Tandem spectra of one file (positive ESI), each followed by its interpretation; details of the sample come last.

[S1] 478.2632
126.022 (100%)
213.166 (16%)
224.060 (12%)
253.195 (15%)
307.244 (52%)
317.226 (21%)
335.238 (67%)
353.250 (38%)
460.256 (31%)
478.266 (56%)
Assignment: The ion is C26H40NO5S+. Likely class: Steroids and steroid derivatives. tR 1105 s.
Peak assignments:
126.022 = C2H8NO3S+
213.166 = C16H21+
224.060 = C7H14NO5S+
253.195 = C19H25+
307.244 = C23H31+
335.238 = C24H31O+
353.250 = C24H33O2+
478.266 = C26H40NO5S+ precursor

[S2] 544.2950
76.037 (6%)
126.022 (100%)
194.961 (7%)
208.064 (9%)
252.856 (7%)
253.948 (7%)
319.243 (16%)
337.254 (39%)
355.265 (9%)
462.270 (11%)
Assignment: Unassigned. tR 1197 s.

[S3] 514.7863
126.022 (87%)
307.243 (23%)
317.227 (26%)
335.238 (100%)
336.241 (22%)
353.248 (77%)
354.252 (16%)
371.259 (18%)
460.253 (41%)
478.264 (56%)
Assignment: Unknown. tR 1142 s.

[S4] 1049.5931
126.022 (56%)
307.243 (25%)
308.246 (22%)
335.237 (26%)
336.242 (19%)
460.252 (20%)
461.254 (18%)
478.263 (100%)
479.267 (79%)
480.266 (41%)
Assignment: Unassigned. tR 1102 s.

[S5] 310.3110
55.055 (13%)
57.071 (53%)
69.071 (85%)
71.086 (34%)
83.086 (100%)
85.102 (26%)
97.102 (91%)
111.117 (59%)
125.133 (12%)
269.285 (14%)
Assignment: The ion is C20H40NO+. tR 1200 s.
Peak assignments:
55.055 = C4H7+
57.071 = C4H9+
69.071 = C5H9+
71.086 = C5H11+
83.086 = C6H11+
85.102 = C6H13+
97.102 = C7H13+
111.117 = C8H15+
125.133 = C9H17+
269.285 = C18H37O+ loss of C2H3N

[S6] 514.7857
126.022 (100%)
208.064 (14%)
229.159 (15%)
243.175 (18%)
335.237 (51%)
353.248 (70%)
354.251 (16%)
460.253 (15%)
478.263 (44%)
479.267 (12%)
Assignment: Not annotated. tR 1178 s.

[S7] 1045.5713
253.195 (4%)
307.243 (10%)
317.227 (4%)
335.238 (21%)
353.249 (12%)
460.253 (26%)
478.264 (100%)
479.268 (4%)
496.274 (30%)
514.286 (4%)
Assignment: Unassigned. tR 1105 s.

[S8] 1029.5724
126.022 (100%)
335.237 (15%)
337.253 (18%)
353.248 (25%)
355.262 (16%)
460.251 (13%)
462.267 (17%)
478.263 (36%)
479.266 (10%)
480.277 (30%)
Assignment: No annotation. tR 1186 s.

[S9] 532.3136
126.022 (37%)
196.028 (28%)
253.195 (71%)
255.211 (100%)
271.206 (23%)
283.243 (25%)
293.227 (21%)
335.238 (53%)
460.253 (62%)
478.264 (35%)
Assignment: No annotation. tR 1149 s.

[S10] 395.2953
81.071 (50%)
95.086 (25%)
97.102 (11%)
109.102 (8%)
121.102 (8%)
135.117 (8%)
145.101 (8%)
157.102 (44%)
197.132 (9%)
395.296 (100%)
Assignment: The ion is C27H39O2+. tR 1171 s.
Peak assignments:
81.071 = C6H9+
95.086 = C7H11+
97.102 = C7H13+
109.102 = C8H13+
121.102 = C9H13+
135.117 = C10H15+
145.101 = C11H13+
157.102 = C12H13+
395.296 = C27H39O2+ precursor

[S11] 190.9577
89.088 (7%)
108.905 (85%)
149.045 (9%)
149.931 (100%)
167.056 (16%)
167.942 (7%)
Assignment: Unassigned. tR 1179 s.

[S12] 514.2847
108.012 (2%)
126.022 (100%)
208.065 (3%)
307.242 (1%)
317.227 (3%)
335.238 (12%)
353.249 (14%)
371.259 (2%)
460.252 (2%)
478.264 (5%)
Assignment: Best ion formula, uncertain: C26H44NO7S+. This ion alone may not settle the call. tR 1196 s.
Peak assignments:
126.022 = C2H8NO3S+
335.238 = C24H31O+
353.249 = C24H33O2+
478.264 = C26H40NO5S+ loss of 2 H2O

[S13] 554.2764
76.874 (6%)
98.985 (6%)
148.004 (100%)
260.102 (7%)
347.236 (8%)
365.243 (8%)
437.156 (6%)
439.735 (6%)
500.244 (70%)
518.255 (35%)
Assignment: Likely formula C26H45NO8S ([M+Na]+, ion C26H45NNaO8S+). Likely class: Steroids and steroid derivatives. tR 1100 s.
Structure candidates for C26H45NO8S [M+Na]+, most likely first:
CC(CC(O)C(=O)NCCS(=O)(=O)O)C1CCC2C3C(O)CC4CC(O)CCC4(C)C3CC(O)C12C, p=0.11
CC(CCC(=O)NCCS(=O)(=O)O)C1CCC2(O)C3C(O)CC4CC(O)CC(O)C4(C)C3CCC12C, p=0.04
something else, p=0.85

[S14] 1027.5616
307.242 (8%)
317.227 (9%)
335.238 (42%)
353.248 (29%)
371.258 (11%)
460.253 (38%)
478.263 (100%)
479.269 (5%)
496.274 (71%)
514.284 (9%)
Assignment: The ion is C52H87N2O14S2+. Likely class: Steroids and steroid derivatives. tR 1134 s.
Peak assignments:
371.258 = C20H39N2S2+
460.253 = C26H38NO4S+

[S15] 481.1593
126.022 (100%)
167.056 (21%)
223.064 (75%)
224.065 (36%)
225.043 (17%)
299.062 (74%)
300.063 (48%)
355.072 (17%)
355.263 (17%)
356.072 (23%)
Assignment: No confident match or formula. tR 1179 s.

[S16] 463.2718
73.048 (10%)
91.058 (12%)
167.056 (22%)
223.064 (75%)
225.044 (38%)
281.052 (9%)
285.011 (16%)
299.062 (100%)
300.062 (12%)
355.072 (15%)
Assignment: Not annotated. tR 1183 s.

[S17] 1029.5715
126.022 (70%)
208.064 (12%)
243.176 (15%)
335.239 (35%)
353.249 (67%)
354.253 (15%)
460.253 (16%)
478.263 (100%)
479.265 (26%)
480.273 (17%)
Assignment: Unassigned. tR 1166 s.

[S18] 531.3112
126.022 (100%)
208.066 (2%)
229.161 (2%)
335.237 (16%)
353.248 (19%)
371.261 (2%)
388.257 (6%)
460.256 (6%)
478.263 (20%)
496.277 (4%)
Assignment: Likely formula C26H43NO7S ([M+NH4]+, ion C26H47N2O7S+). Likely class: Steroids and steroid derivatives. tR 1197 s.
Peak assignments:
126.022 = C2H8NO3S+
478.263 = C26H40NO5S+ loss of 2 H2O + NH3
Structure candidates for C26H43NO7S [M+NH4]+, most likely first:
CC(CCC(=O)NCCS(=O)(=O)O)C1CCC2C3C(=O)C(O)C4CC(O)CCC4(C)C3CCC12C (in silico), p=0.14
7-oxo-taurodeoxycholate, CC(CCC(=O)NCCS(=O)(=O)O)C1CCC2C3C(=O)CC4CC(O)CCC4(C)C3CC(O)C12C, p=0.14
something else, p=0.72

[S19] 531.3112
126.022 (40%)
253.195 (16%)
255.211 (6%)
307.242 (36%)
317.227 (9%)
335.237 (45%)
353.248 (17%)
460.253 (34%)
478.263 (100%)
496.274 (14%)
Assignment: Likely formula C26H43NO7S ([M+NH4]+, ion C26H47N2O7S+). Likely class: Steroids and steroid derivatives. tR 1102 s.
Peak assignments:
126.022 = C2H8NO3S+
253.195 = C19H25+
255.211 = C19H27+
460.253 = C26H38NO4S+ loss of H9NO3
478.263 = C26H40NO5S+ loss of 2 H2O + NH3
496.274 = C26H42NO6S+ loss of H2O + NH3

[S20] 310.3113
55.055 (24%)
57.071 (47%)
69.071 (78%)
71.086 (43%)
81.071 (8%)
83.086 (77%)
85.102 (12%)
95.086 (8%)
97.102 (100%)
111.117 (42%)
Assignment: The ion is C20H40NO+. tR 1125 s.
Peak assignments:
55.055 = C4H7+
57.071 = C4H9+
69.071 = C5H9+
71.086 = C5H11+
81.071 = C6H9+
83.086 = C6H11+
85.102 = C6H13+
95.086 = C7H11+
97.102 = C7H13+
111.117 = C8H15+

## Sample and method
Species: Mus musculus
Acquired on: Q-Exactive
Study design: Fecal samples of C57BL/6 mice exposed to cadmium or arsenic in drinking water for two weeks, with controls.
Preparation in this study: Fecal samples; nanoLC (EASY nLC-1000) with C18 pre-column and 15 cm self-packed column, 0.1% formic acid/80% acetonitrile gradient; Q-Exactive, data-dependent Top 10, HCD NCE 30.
Sample metadata: material: feces; time: 2 weeks exposure; medium: drinking water; method: nanoLC Q-Exactive positive DDA; strain: C57BL/6
Data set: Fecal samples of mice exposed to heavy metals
